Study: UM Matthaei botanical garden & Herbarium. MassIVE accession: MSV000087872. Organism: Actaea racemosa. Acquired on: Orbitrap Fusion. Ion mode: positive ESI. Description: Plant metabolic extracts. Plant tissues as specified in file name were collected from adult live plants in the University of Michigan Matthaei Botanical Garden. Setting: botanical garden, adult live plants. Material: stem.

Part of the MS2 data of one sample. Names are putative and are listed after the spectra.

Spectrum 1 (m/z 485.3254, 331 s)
81.0704 -- 7 <C6H9+>;
95.0858 -- 27 <C7H11+>;
107.0859 -- 12 <C8H11+>;
109.1014 -- 12 <C8H13+>;
119.0855 -- 10 <C9H11+>;
121.1012 -- 13;
123.0804 -- 10 <C8H11O+>;
125.0961 -- 21;
133.1010 -- 9 <C10H13+>;
145.1012 -- 9 <C11H13+>;
147.1168 -- 10 <C11H15+>;
149.1321 -- 8 <C11H17+>;
159.1163 -- 9 <C12H15+>;
171.1164 -- 9 <C13H15+>;
173.1322 -- 9 <C13H17+>;
175.1479 -- 8 <C13H19+>;
185.1323 -- 11 <C14H17+>;
187.1479 -- 17 <C14H19+>;
199.1478 -- 7 <C15H19+>;
201.1633 -- 9 <C15H21+>;
231.1739 -- 11 <C16H23O+>;
255.1745 -- 10 <C18H23O+>;
257.1895 -- 8 <C18H25O+>;
271.2050 -- 8 <C19H27O+>;
333.2206 -- 13;
351.2305 -- 12 <C24H31O2+>;
359.2362 -- 9;
377.2470 -- 29;
395.2572 -- 31 <C26H35O3+ (C4H10O2 lost)>;
403.2988 -- 7 <C29H39O+ (CH6O4 lost)>;
413.2772 -- 13;
421.3105 -- 11 <C29H41O2+ (CH2O2 + H2O lost)>;
431.2939 -- 36 <C30H39O2+ (3 H2O lost)>;
449.3043 -- 96 <C30H41O3+ (2 H2O lost)>;
467.3149 -- 96 <C30H43O4+ (H2O lost)>;
485.3254 -- 100 <precursor>
Spectrum 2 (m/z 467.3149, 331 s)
81.0704 -- 4 <C6H9+>;
83.0496 -- 3 <C5H7O+>;
95.0858 -- 13 <C7H11+>;
107.0857 -- 6 <C8H11+>;
109.1013 -- 5 <C8H13+>;
119.0855 -- 7 <C9H11+>;
121.1012 -- 7;
123.0805 -- 4 <C8H11O+>;
125.0960 -- 8;
133.1012 -- 4 <C10H13+>;
145.1010 -- 7 <C11H13+>;
147.1168 -- 5 <C11H15+>;
149.1323 -- 3 <C11H17+>;
157.1011 -- 3 <C12H13+>;
159.1165 -- 4 <C12H15+>;
171.1167 -- 5 <C13H15+>;
173.1322 -- 5 <C13H17+>;
185.1323 -- 5 <C14H17+>;
187.1478 -- 6 <C14H19+>;
201.1636 -- 3 <C15H21+>;
211.1482 -- 4 <C16H19+>;
213.1635 -- 3 <C16H21+>;
253.1948 -- 8 <C19H25+>;
255.1743 -- 3 <C18H23O+>;
307.2057 -- 3 <C22H27O+>;
333.2203 -- 6 <C24H29O+>;
351.2312 -- 4 <C24H31O2+>;
359.2362 -- 4;
377.2466 -- 12 <C26H33O2+ (C4H10O2 lost)>;
395.2573 -- 5 <C26H35O3+ (C4H8O lost)>;
403.2994 -- 5 <C29H39O+ (CH2O2 + H2O lost)>;
413.2832 -- 7 <C30H37O+ (3 H2O lost)>;
421.3093 -- 5 <C29H41O2+ (CH2O2 lost)>;
431.2937 -- 24 <C30H39O2+ (2 H2O lost)>;
449.3043 -- 63 <C30H41O3+ (H2O lost)>;
467.3149 -- 100 <precursor>
Spectrum 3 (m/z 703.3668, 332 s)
69.0342 -- 7 <C4H5O+>;
85.0289 -- 45 <C4H5O2+>;
87.0082 -- 13 <C3H3O3+>;
95.0858 -- 14 <C7H11+>;
97.0287 -- 37 <C5H5O2+>;
105.0186 -- 9 <C3H5O4+>;
107.0855 -- 5 <C8H11+>;
109.1014 -- 6 <C8H13+>;
115.0391 -- 54 <C5H7O3+>;
119.0856 -- 5 <C9H11+>;
121.1012 -- 5;
123.0805 -- 5 <C8H11O+>;
125.0961 -- 12;
147.1167 -- 5 <C11H15+>;
159.1166 -- 5 <C12H15+>;
171.0288 -- 11 <C7H7O5+>;
185.1326 -- 6 <C14H17+>;
201.0390 -- 100 <C8H9O6+>;
219.0495 -- 77 <C8H11O7+>;
225.1636 -- 5 <C17H21+>;
237.1633 -- 6 <C18H21+>;
239.1785 -- 15;
253.1946 -- 23 <C19H25+>;
257.1888 -- 8 <C16H26NaO+>;
359.2360 -- 7;
377.2475 -- 24;
395.2572 -- 14;
403.2996 -- 5;
413.2829 -- 11 <C28H38NaO+>;
431.2942 -- 40 <C28H40NaO2+>;
449.3047 -- 81;
467.3151 -- 56;
485.3246 -- 12;
489.2448 -- 8 <C25H38NaO8+>;
685.3566 -- 14 <C36H54NaO11+ (H2O lost)>;
703.3674 -- 14 <precursor>
Spectrum 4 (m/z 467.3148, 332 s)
81.0705 -- 3 <C6H9+>;
83.0495 -- 3 <C5H7O+>;
95.0858 -- 11 <C7H11+>;
107.0856 -- 3 <C8H11+>;
109.1013 -- 5 <C8H13+>;
119.0857 -- 6 <C9H11+>;
121.1013 -- 7;
123.0805 -- 5 <C8H11O+>;
125.0960 -- 6;
133.1011 -- 4 <C10H13+>;
145.1010 -- 6 <C11H13+>;
147.1171 -- 3 <C11H15+>;
159.1163 -- 4 <C12H15+>;
171.1167 -- 4 <C13H15+>;
173.1325 -- 4 <C13H17+>;
185.1319 -- 6 <C14H17+>;
187.1476 -- 5 <C14H19+>;
199.1479 -- 3 <C15H19+>;
201.1636 -- 4 <C15H21+>;
209.1329 -- 3 <C16H17+>;
211.1476 -- 3 <C16H19+>;
213.1630 -- 3 <C16H21+>;
253.1953 -- 6 <C19H25+>;
255.1744 -- 3 <C18H23O+>;
265.1940 -- 5 <C20H25+>;
283.2049 -- 4 <C20H27O+>;
333.2206 -- 3 <C24H29O+>;
351.2324 -- 3 <C24H31O2+>;
377.2463 -- 9 <C26H33O2+ (C4H10O2 lost)>;
395.2584 -- 4 <C26H35O3+ (C4H8O lost)>;
403.2984 -- 4 <C29H39O+ (CH2O2 + H2O lost)>;
413.2845 -- 5 <C30H37O+ (3 H2O lost)>;
421.3098 -- 5 <C29H41O2+ (CH2O2 lost)>;
431.2939 -- 19 <C30H39O2+ (2 H2O lost)>;
449.3044 -- 62 <C30H41O3+ (H2O lost)>;
467.3150 -- 100 <precursor>
Spectrum 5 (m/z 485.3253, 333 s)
95.0858 -- 19 <C7H11+>;
107.0857 -- 10 <C8H11+>;
109.1015 -- 11 <C8H13+>;
119.0856 -- 11 <C9H11+>;
121.1015 -- 8;
123.0803 -- 8 <C8H11O+>;
145.1011 -- 9 <C11H13+>;
147.1166 -- 8 <C11H15+>;
159.1165 -- 9 <C12H15+>;
173.1326 -- 9 <C13H17+>;
185.1322 -- 8 <C14H17+>;
187.1482 -- 12 <C14H19+>;
199.1483 -- 8 <C15H19+>;
213.1636 -- 8 <C16H21+>;
239.1799 -- 9 <C18H23+>;
241.1942 -- 9 <C18H25+>;
255.2111 -- 8 <C19H27+>;
265.1944 -- 21 <C20H25+>;
271.2048 -- 11 <C19H27O+>;
283.2053 -- 42 <C20H27O+>;
291.2107 -- 10 <C22H27+>;
301.2162 -- 8 <C20H29O2+>;
309.2211 -- 22 <C22H29O+>;
327.2320 -- 11 <C22H31O2+>;
337.2515 -- 12 <C24H33O+>;
347.2360 -- 8;
365.2474 -- 16 <C25H33O2+>;
377.2468 -- 12;
379.2628 -- 12 <C26H35O2+>;
383.2595 -- 7 <C25H35O3+>;
395.2577 -- 19 <C26H35O3+ (C4H10O2 lost)>;
413.2696 -- 8 <C26H37O4+ (C4H8O lost)>;
431.2935 -- 19 <C30H39O2+ (3 H2O lost)>;
449.3044 -- 71 <C30H41O3+ (2 H2O lost)>;
467.3152 -- 87 <C30H43O4+ (H2O lost)>;
485.3254 -- 100 <precursor>
Spectrum 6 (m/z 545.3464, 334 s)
95.0858 -- 19 <C7H11+>;
107.0858 -- 9 <C8H11+>;
109.1013 -- 17 <C8H13+>;
119.0856 -- 11 <C9H11+>;
121.1014 -- 15;
125.0961 -- 11;
145.1010 -- 34 <C11H13+>;
157.1006 -- 9 <C12H13+>;
159.1164 -- 13 <C12H15+>;
161.1330 -- 9 <C12H17+>;
171.1163 -- 12 <C13H15+>;
199.1480 -- 9 <C15H19+>;
239.1784 -- 10;
241.1943 -- 16 <C18H25+>;
253.1957 -- 9 <C19H25+>;
255.2105 -- 55 <C19H27+>;
259.1703 -- 11 <C17H23O2+>;
259.2050 -- 12 <C18H27O+>;
261.1848 -- 9 <C17H25O2+>;
265.1945 -- 48 <C20H25+>;
273.2211 -- 12 <C19H29O+>;
283.2053 -- 100 <C20H27O+>;
301.2155 -- 36 <C20H29O2+>;
367.2621 -- 9 <C25H35O2+>;
377.2466 -- 9;
395.2562 -- 21;
403.2977 -- 9;
413.2684 -- 18 <C26H37O4+>;
421.3098 -- 20 <C29H41O2+>;
431.2908 -- 16;
439.3207 -- 19 <C29H43O3+>;
449.3043 -- 40 <C30H41O3+ (C2H8O4 lost)>;
467.3149 -- 43 <C30H43O4+ (C2H6O3 lost)>;
485.3255 -- 25 <C30H45O5+ (C2H4O2 lost)>;
527.3354 -- 14 <C32H47O6+ (H2O lost)>;
545.3458 -- 16 <precursor>
Spectrum 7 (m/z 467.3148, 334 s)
95.0859 -- 10 <C7H11+>;
107.0857 -- 4 <C8H11+>;
109.1012 -- 4 <C8H13+>;
119.0853 -- 3 <C9H11+>;
121.1016 -- 3;
123.0807 -- 3 <C8H11O+>;
125.0962 -- 3;
145.1010 -- 4 <C11H13+>;
147.1165 -- 3 <C11H15+>;
169.1009 -- 3 <C13H13+>;
171.1165 -- 4 <C13H15+>;
173.1327 -- 3 <C13H17+>;
185.1320 -- 6 <C14H17+>;
187.1479 -- 4 <C14H19+>;
213.1637 -- 3 <C16H21+>;
223.1480 -- 3 <C17H19+>;
251.1782 -- 3;
253.1945 -- 3 <C19H25+>;
265.1950 -- 4 <C20H25+>;
269.1892 -- 3 <C19H25O+>;
283.2049 -- 5 <C20H27O+>;
291.2108 -- 4 <C22H27+>;
293.2258 -- 4 <C22H29+>;
309.2207 -- 3 <C22H29O+>;
311.2349 -- 4;
319.2411 -- 4 <C24H31+>;
337.2525 -- 3 <C24H33O+>;
377.2462 -- 4 <C26H33O2+ (C4H10O2 lost)>;
379.2636 -- 3 <C26H35O2+ (C4H8O2 lost)>;
395.2565 -- 5 <C26H35O3+ (C4H8O lost)>;
403.3009 -- 3 <C29H39O+ (CH2O2 + H2O lost)>;
413.2819 -- 3;
421.3084 -- 3 <C29H41O2+ (CH2O2 lost)>;
431.2935 -- 15 <C30H39O2+ (2 H2O lost)>;
449.3043 -- 53 <C30H41O3+ (H2O lost)>;
467.3144 -- 100 <precursor>
Spectrum 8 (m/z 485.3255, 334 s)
95.0860 -- 18 <C7H11+>;
107.0856 -- 7 <C8H11+>;
109.1013 -- 7 <C8H13+>;
119.0855 -- 7 <C9H11+>;
121.1011 -- 10;
123.0804 -- 6 <C8H11O+>;
125.0961 -- 13;
137.0959 -- 6 <C9H13O+>;
145.1010 -- 8 <C11H13+>;
147.1166 -- 7 <C11H15+>;
171.1165 -- 6 <C13H15+>;
173.1322 -- 6 <C13H17+>;
185.1326 -- 8 <C14H17+>;
187.1476 -- 8 <C14H19+>;
199.1482 -- 6 <C15H19+>;
223.1480 -- 7 <C17H19+>;
239.1793 -- 8 <C18H23+>;
255.2099 -- 6 <C19H27+>;
257.1896 -- 9 <C18H25O+>;
265.1946 -- 14 <C20H25+>;
269.1900 -- 6 <C19H25O+>;
271.2049 -- 7 <C19H27O+>;
283.2047 -- 22 <C20H27O+>;
309.2206 -- 7 <C22H29O+>;
337.2522 -- 7 <C24H33O+>;
351.2312 -- 6 <C24H31O2+>;
365.2465 -- 7 <C25H33O2+>;
377.2462 -- 23;
379.2640 -- 9 <C26H35O2+>;
395.2573 -- 36 <C26H35O3+ (C4H10O2 lost)>;
413.2734 -- 10;
421.3079 -- 6;
431.2937 -- 33 <C30H39O2+ (3 H2O lost)>;
449.3041 -- 70 <C30H41O3+ (2 H2O lost)>;
467.3145 -- 95 <C30H43O4+ (H2O lost)>;
485.3249 -- 100 <precursor>
Spectrum 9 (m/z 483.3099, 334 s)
69.0341 -- 2;
95.0858 -- 5 <C7H11+>;
107.0858 -- 2;
109.1014 -- 2;
119.0856 -- 2;
121.1010 -- 2;
125.0961 -- 9;
145.1011 -- 2;
171.1166 -- 2;
185.1320 -- 4 <C14H17+>;
199.1476 -- 2;
211.1114 -- 2;
237.1633 -- 2;
251.1798 -- 2;
255.1740 -- 3;
269.1891 -- 3 <C19H25O+>;
305.1909 -- 3 <C22H25O+>;
323.1998 -- 2;
331.2063 -- 3;
333.2209 -- 3 <C24H29O+>;
349.2162 -- 5 <C24H29O2+>;
359.2375 -- 2;
375.2318 -- 8;
377.2483 -- 2;
389.2460 -- 2;
393.2418 -- 11 <C26H33O3+ (C4H10O2 lost)>;
403.2611 -- 2;
407.2563 -- 2;
411.2570 -- 6;
419.3011 -- 3;
427.2455 -- 4;
429.2779 -- 10 <C30H37O2+ (3 H2O lost)>;
437.3124 -- 3;
447.2891 -- 33 <C30H39O3+ (2 H2O lost)>;
465.2993 -- 71 <C30H41O4+ (H2O lost)>;
483.3101 -- 100 <precursor>
Spectrum 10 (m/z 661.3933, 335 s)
57.0343 -- 3;
73.0289 -- 17 <C3H5O2+>;
83.0496 -- 6 <C5H7O+>;
95.0858 -- 6 <C7H11+>;
107.0857 -- 6 <C8H11+>;
109.0651 -- 4;
109.1012 -- 4 <C8H13+>;
115.0391 -- 5 <C5H7O3+>;
119.0854 -- 3;
121.1012 -- 4;
123.1169 -- 3;
125.0962 -- 4;
133.1004 -- 3;
145.1008 -- 2;
149.0959 -- 23 <C10H13O+>;
159.1165 -- 3;
161.1324 -- 2;
173.1322 -- 2;
177.1275 -- 3;
187.1474 -- 2;
225.1635 -- 2;
239.1790 -- 2;
251.1785 -- 3;
269.1899 -- 3;
335.2365 -- 3;
353.2462 -- 2;
379.2625 -- 2;
415.2996 -- 5;
433.3099 -- 14 <C30H41O2+>;
451.3203 -- 11 <C30H43O3+>;
469.3317 -- 3;
493.3307 -- 2;
547.3267 -- 4;
583.3632 -- 4 <C35H51O7+ (C2H6O3 lost)>;
601.3726 -- 100 <C35H53O8+ (C2H4O2 lost)>;
661.3948 -- 16 <precursor>
Spectrum 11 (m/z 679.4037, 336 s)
73.0290 -- 26 <C3H5O2+>;
81.0704 -- 4;
83.0495 -- 7 <C5H7O+>;
95.0857 -- 10 <C7H11+>;
107.0857 -- 7 <C8H11+>;
109.1014 -- 5 <C8H13+>;
115.0392 -- 5 <C5H7O3+>;
119.0855 -- 4;
121.1014 -- 3;
123.0805 -- 5 <C8H11O+>;
125.0961 -- 3;
133.1013 -- 4;
145.1010 -- 4;
149.0965 -- 4 <C10H13O+>;
157.1011 -- 4 <C12H13+>;
177.0543 -- 8 <C10H9O3+>;
187.1479 -- 4 <C14H19+>;
189.1644 -- 3;
237.1642 -- 5 <C18H21+>;
239.1792 -- 5 <C18H23+>;
241.1942 -- 3;
253.1946 -- 3;
255.1740 -- 6 <C18H23O+>;
257.1901 -- 5 <C18H25O+>;
335.2363 -- 6 <C24H31O+>;
353.2474 -- 5 <C24H33O2+>;
361.2519 -- 9 <C26H33O+>;
379.2623 -- 29 <C26H35O2+>;
397.2729 -- 22 <C26H37O3+>;
415.2916 -- 7;
433.3072 -- 18;
451.3204 -- 11 <C30H43O3+>;
493.3283 -- 4;
511.3404 -- 4;
601.3727 -- 100 <C35H53O8+ (C2H6O3 lost)>;
661.3919 -- 8 <C37H57O10+ (H2O lost)>
Spectrum 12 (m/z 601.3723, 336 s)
57.0342 -- 9 <C3H5O+>;
73.0290 -- 37 <C3H5O2+>;
95.0858 -- 17 <C7H11+>;
107.0857 -- 8 <C8H11+>;
109.1014 -- 7 <C8H13+>;
115.0392 -- 13 <C5H7O3+>;
121.1014 -- 8;
123.1167 -- 6 <C9H15+>;
133.1008 -- 5 <C10H13+>;
145.1009 -- 6 <C11H13+>;
149.0959 -- 42 <C10H13O+>;
169.1009 -- 8 <C13H13+>;
171.1168 -- 7 <C13H15+>;
185.1322 -- 6 <C14H17+>;
195.1168 -- 6 <C15H15+>;
197.1327 -- 5 <C15H17+>;
199.1478 -- 5 <C15H19+>;
209.1324 -- 5 <C16H17+>;
211.1473 -- 7 <C16H19+>;
225.1630 -- 10 <C17H21+>;
251.1790 -- 33 <C19H23+>;
269.1895 -- 14 <C19H25O+>;
293.1895 -- 10 <C21H25O+>;
311.2006 -- 6 <C21H27O2+>;
361.2527 -- 6 <C26H33O+>;
375.2665 -- 7;
377.2473 -- 5 <C26H33O2+>;
379.2622 -- 10 <C26H35O2+>;
393.2786 -- 24 <C27H37O2+>;
397.2727 -- 30 <C26H37O3+>;
415.2985 -- 9;
433.3101 -- 45 <C30H41O2+>;
451.3205 -- 71 <C30H43O3+>;
469.3309 -- 43 <C30H45O4+>;
583.3645 -- 10 <C35H51O7+ (H2O lost)>;
601.3734 -- 100 <precursor>
Spectrum 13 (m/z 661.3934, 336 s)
57.0342 -- 3;
73.0290 -- 19 <C3H5O2+>;
81.0703 -- 3;
83.0497 -- 6 <C5H7O+>;
95.0858 -- 5 <C7H11+>;
107.0858 -- 7 <C8H11+>;
109.0651 -- 4 <C7H9O+>;
109.1013 -- 5 <C8H13+>;
115.0391 -- 5 <C5H7O3+>;
119.0855 -- 3;
121.0648 -- 2;
121.1012 -- 6;
123.1169 -- 3;
125.0961 -- 4;
133.1012 -- 3;
145.1012 -- 2;
149.0959 -- 45 <C10H13O+>;
159.1168 -- 2;
161.1322 -- 2;
171.1163 -- 2;
185.1323 -- 2;
225.1633 -- 2;
239.1788 -- 3;
251.1787 -- 4 <C19H23+>;
269.1894 -- 4 <C19H25O+>;
335.2369 -- 3;
377.2443 -- 2;
379.2621 -- 3;
415.2988 -- 6;
433.3095 -- 15 <C30H41O2+>;
451.3199 -- 12 <C30H43O3+>;
469.3318 -- 4;
547.3253 -- 5 <C31H47O8+>;
583.3632 -- 6 <C35H51O7+ (C2H6O3 lost)>;
601.3725 -- 100 <C35H53O8+ (C2H4O2 lost)>;
661.3934 -- 9 <precursor>
Spectrum 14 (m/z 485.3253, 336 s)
95.0858 -- 12 <C7H11+>;
107.0856 -- 7 <C8H11+>;
109.1013 -- 7 <C8H13+>;
119.0856 -- 7 <C9H11+>;
121.1011 -- 7;
123.0803 -- 6 <C8H11O+>;
125.0962 -- 17;
133.1014 -- 5 <C10H13+>;
137.0961 -- 5 <C9H13O+>;
145.1011 -- 5 <C11H13+>;
147.1169 -- 7 <C11H15+>;
149.1323 -- 5 <C11H17+>;
171.1163 -- 5 <C13H15+>;
173.1326 -- 6 <C13H17+>;
185.1321 -- 6 <C14H17+>;
187.1479 -- 14 <C14H19+>;
201.1630 -- 6 <C15H21+>;
239.1785 -- 6 <C18H23+>;
257.1897 -- 8 <C18H25O+>;
265.1945 -- 4 <C20H25+>;
307.2056 -- 5 <C22H27O+>;
325.2148 -- 5;
333.2205 -- 8;
351.2308 -- 11 <C24H31O2+>;
359.2378 -- 6;
363.2318 -- 5;
377.2468 -- 20;
395.2568 -- 24 <C26H35O3+ (C4H10O2 lost)>;
403.2986 -- 5 <C29H39O+ (CH6O4 lost)>;
413.2711 -- 12 <C26H37O4+ (C4H8O lost)>;
421.3091 -- 7 <C29H41O2+ (CH2O2 + H2O lost)>;
431.2938 -- 24 <C30H39O2+ (3 H2O lost)>;
439.3215 -- 5 <C29H43O3+ (CH2O2 lost)>;
449.3043 -- 65 <C30H41O3+ (2 H2O lost)>;
467.3149 -- 79 <C30H43O4+ (H2O lost)>;
485.3256 -- 100 <precursor>
Spectrum 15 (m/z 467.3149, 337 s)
69.0341 -- 3 <C4H5O+>;
95.0859 -- 7 <C7H11+>;
107.0856 -- 3 <C8H11+>;
109.1014 -- 5 <C8H13+>;
119.0857 -- 4 <C9H11+>;
121.1013 -- 5;
123.0807 -- 5 <C8H11O+>;
125.0961 -- 9;
133.1012 -- 2 <C10H13+>;
145.1008 -- 3 <C11H13+>;
147.1164 -- 3 <C11H15+>;
159.1164 -- 2 <C12H15+>;
171.1161 -- 2 <C13H15+>;
173.1321 -- 3 <C13H17+>;
183.1166 -- 2 <C14H15+>;
185.1321 -- 3 <C14H17+>;
187.1475 -- 3 <C14H19+>;
199.1481 -- 3 <C15H19+>;
201.1635 -- 3 <C15H21+>;
239.1804 -- 2 <C18H23+>;
307.2055 -- 3 <C22H27O+>;
321.2198 -- 4;
333.2209 -- 4 <C24H29O+>;
335.2375 -- 3 <C24H31O+>;
351.2308 -- 4 <C24H31O2+>;
359.2363 -- 2;
361.2516 -- 2 <C26H33O+>;
365.2503 -- 2;
377.2462 -- 9 <C26H33O2+ (C4H10O2 lost)>;
395.2564 -- 5 <C26H35O3+ (C4H8O lost)>;
403.3009 -- 4 <C29H39O+ (CH2O2 + H2O lost)>;
413.2831 -- 5 <C30H37O+ (3 H2O lost)>;
421.3091 -- 5 <C29H41O2+ (CH2O2 lost)>;
431.2938 -- 20 <C30H39O2+ (2 H2O lost)>;
449.3044 -- 55 <C30H41O3+ (H2O lost)>;
467.3150 -- 100 <precursor>
Spectrum 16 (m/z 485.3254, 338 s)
95.0858 -- 9 <C7H11+>;
97.1014 -- 3 <C7H13+>;
107.0859 -- 5 <C8H11+>;
109.1013 -- 5 <C8H13+>;
119.0856 -- 4 <C9H11+>;
121.1012 -- 4;
123.0803 -- 3 <C8H11O+>;
125.0961 -- 11;
137.0959 -- 6 <C9H13O+>;
145.1008 -- 3 <C11H13+>;
147.1166 -- 4 <C11H15+>;
171.1164 -- 3 <C13H15+>;
173.1325 -- 3 <C13H17+>;
187.1481 -- 4 <C14H19+>;
193.1222 -- 4 <C12H17O2+>;
211.1323 -- 3 <C12H19O3+>;
239.1787 -- 4 <C18H23+>;
251.1785 -- 3 <C19H23+>;
257.1896 -- 6 <C18H25O+>;
271.2049 -- 5 <C19H27O+>;
307.2048 -- 5 <C22H27O+>;
325.2177 -- 4 <C22H29O2+>;
335.2381 -- 4 <C24H31O+>;
351.2309 -- 7 <C24H31O2+>;
361.2515 -- 3;
363.2308 -- 4;
377.2466 -- 12;
379.2615 -- 4 <C26H35O2+>;
391.2640 -- 4 <C27H35O2+ (C3H10O3 lost)>;
395.2570 -- 18 <C26H35O3+ (C4H10O2 lost)>;
413.2698 -- 12 <C26H37O4+ (C4H8O lost)>;
421.3073 -- 3;
431.2934 -- 17 <C30H39O2+ (3 H2O lost)>;
449.3044 -- 41 <C30H41O3+ (2 H2O lost)>;
467.3150 -- 54 <C30H43O4+ (H2O lost)>;
485.3256 -- 100 <precursor>
Spectrum 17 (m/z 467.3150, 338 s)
69.0340 -- 2 <C4H5O+>;
95.0859 -- 10 <C7H11+>;
107.0857 -- 3 <C8H11+>;
109.1015 -- 5 <C8H13+>;
119.0856 -- 4 <C9H11+>;
121.1013 -- 5;
123.0805 -- 5 <C8H11O+>;
125.0961 -- 11;
133.1012 -- 3 <C10H13+>;
145.1008 -- 4 <C11H13+>;
147.1169 -- 3 <C11H15+>;
149.0957 -- 3 <C10H13O+>;
149.1322 -- 2 <C11H17+>;
159.1164 -- 3 <C12H15+>;
171.1165 -- 3 <C13H15+>;
173.1324 -- 3 <C13H17+>;
185.1322 -- 3 <C14H17+>;
187.1477 -- 4 <C14H19+>;
201.1640 -- 2 <C15H21+>;
237.1639 -- 3 <C18H21+>;
239.1785 -- 3 <C18H23+>;
253.1931 -- 3;
321.2205 -- 5 <C23H29O+>;
333.2208 -- 3 <C24H29O+>;
335.2351 -- 4;
351.2307 -- 4 <C24H31O2+>;
359.2366 -- 3;
377.2462 -- 8 <C26H33O2+ (C4H10O2 lost)>;
395.2584 -- 4 <C26H35O3+ (C4H8O lost)>;
403.2997 -- 5 <C29H39O+ (CH2O2 + H2O lost)>;
405.2788 -- 2 <C28H37O2+ (C2H6O2 lost)>;
413.2823 -- 6 <C30H37O+ (3 H2O lost)>;
421.3099 -- 6 <C29H41O2+ (CH2O2 lost)>;
431.2939 -- 22 <C30H39O2+ (2 H2O lost)>;
449.3042 -- 52 <C30H41O3+ (H2O lost)>;
467.3148 -- 100 <precursor>
Spectrum 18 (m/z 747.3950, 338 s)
58.0659 -- 7;
69.0341 -- 10 <C4H5O+>;
83.0497 -- 13 <C5H7O+>;
85.0288 -- 24 <C4H5O2+>;
87.0080 -- 13 <C3H3O3+>;
95.0859 -- 11 <C7H11+>;
97.0286 -- 39 <C5H5O2+>;
100.0761 -- 7;
105.0185 -- 8 <C3H5O4+>;
107.0857 -- 11 <C8H11+>;
109.1014 -- 10 <C8H13+>;
115.0391 -- 64 <C5H7O3+>;
119.0859 -- 7 <C9H11+>;
125.0956 -- 7;
145.1017 -- 7 <C11H13+>;
171.0287 -- 8 <C7H7O5+>;
171.0627 -- 5;
173.1326 -- 5 <C13H17+>;
199.1477 -- 5 <C15H19+>;
201.0391 -- 100 <C8H9O6+>;
219.0495 -- 48 <C8H11O7+>;
239.1789 -- 5 <C18H23+>;
241.1938 -- 5;
257.1903 -- 7 <C18H25O+>;
377.2466 -- 5 <C26H33O2+>;
379.2619 -- 8 <C26H35O2+>;
397.2754 -- 6 <C26H37O3+>;
415.2959 -- 11;
433.3096 -- 23 <C30H41O2+>;
451.3207 -- 36 <C30H43O3+>;
493.3300 -- 8 <C32H45O4+>;
511.3409 -- 11 <C32H47O5+>;
643.3802 -- 26;
687.3717 -- 63 <C38H55O11+ (C2H4O2 lost)>;
688.3746 -- 19;
703.4164 -- 5

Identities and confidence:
1 (485.3254): Ion formula C30H45O5+; adduct and structure open.
2 (467.3149): Ion formula C30H43O4+; adduct and structure open.
3 (703.3668): Ion formula C36H56NaO12+; adduct and structure open. Another ion of the same compound would help confirm this. Confidence 0.92.
4 (467.3148): Ion formula C30H43O4+; adduct and structure open. Confidence 0.99.
5 (485.3253): Ion formula C30H45O5+; adduct and structure open.
6 (545.3464): Ion formula C32H49O7+; adduct and structure open. Confidence 0.99.
7 (467.3148): Ion formula C30H43O4+; adduct and structure open. Possibly formed in the source.
8 (485.3255): Ion formula C30H45O5+; adduct and structure open. Confidence 1.00.
9 (483.3099): Ion formula C30H43O5+; adduct and structure open.
Structure candidates for C30H42O5 [M+H]+, most likely first: 0.18 CC1CC2OC3(OC2C(C)(C)O)C1C1(C)CCC24CC25C=CC(=O)C(C)(C)C5CC=C4C1(C)C3O; 0.82 something else
10 (661.3933): C37H57O10+; most likely C37H56O10 as [M+H]+. No structure assigned.
11 (679.4037): C37H59O11+; most likely C37H58O11 as [M+H]+. No structure assigned. Confidence 0.93.
12 (601.3723): Ion formula C35H53O8+; adduct and structure open.
13 (661.3934): C37H57O10+; most likely C37H56O10 as [M+H]+. No structure assigned. Confidence 0.92.
14 (485.3253): Ion formula C30H45O5+; adduct and structure open. Possibly formed in the source.
15 (467.3149): Ion formula C30H43O4+; adduct and structure open. Possibly formed in the source.
16 (485.3254): Ion formula C30H45O5+; adduct and structure open. Possibly formed in the source.
17 (467.3150): Ion formula C30H43O4+; adduct and structure open. Possibly formed in the source.
18 (747.3950): C40H59O13+; most likely C40H58O13 as [M+H]+. No structure assigned. Likely class: Steroids and steroid derivatives.
